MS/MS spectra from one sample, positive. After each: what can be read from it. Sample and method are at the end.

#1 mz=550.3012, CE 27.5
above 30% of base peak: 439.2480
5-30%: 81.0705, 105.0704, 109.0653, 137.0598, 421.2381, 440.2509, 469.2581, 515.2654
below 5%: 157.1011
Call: C29H44NO9+; most likely C29H40O9 as [M+NH4]+. No structure assigned. Estimated probability 0.97.
Annotated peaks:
- 81.0705 C6H9+
- 105.0704 C8H9+
- 109.0653 C7H9O+
- 137.0598 C8H9O2+
- 157.1011 C12H13+
- 421.2381 C27H33O4+ (loss of C2H11NO5)
- 439.2480 C27H35O5+ (loss of C2H9NO4)
- 469.2581 C28H37O6+ (loss of CH7NO3)
- 515.2654 C29H39O8+ (loss of H2O + NH3)

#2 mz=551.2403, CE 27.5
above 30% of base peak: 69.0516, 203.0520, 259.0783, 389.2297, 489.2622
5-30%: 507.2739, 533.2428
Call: Not annotated.

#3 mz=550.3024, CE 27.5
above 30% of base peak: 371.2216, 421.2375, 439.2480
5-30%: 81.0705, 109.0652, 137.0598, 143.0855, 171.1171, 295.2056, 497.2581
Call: C29H44NO9+; most likely C29H40O9 as [M+NH4]+. No structure assigned. Estimated probability 0.95.
Annotated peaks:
- 81.0705 C6H9+
- 109.0652 C7H9O+
- 137.0598 C8H9O2+
- 143.0855 C11H11+
- 171.1171 C13H15+
- 295.2056 C21H27O+
- 371.2216 C23H31O4+ (loss of C6H13NO5)
- 421.2375 C27H33O4+ (loss of C2H11NO5)
- 439.2480 C27H35O5+ (loss of C2H9NO4)

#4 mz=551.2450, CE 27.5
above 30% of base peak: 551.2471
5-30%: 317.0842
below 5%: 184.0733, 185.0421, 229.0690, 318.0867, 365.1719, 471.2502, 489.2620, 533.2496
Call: No confident match or formula.

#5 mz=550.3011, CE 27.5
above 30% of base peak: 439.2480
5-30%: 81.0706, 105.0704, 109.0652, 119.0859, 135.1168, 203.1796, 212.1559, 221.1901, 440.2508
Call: C29H44NO9+; most likely C29H40O9 as [M+NH4]+. No structure assigned. Estimated probability 0.97.
Annotated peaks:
- 81.0706 C6H9+
- 105.0704 C8H9+
- 109.0652 C7H9O+
- 119.0859 C9H11+
- 135.1168 C10H15+
- 203.1796 C15H23+
- 221.1901 C15H25O+
- 439.2480 C27H35O5+ (loss of C2H9NO4)

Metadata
Study organism: Schisandra chinensis
Mass spectrometer: Q Exactive
Study: Reference metabolome of Schisandra chinensis, several tissues, redundant spectra removed
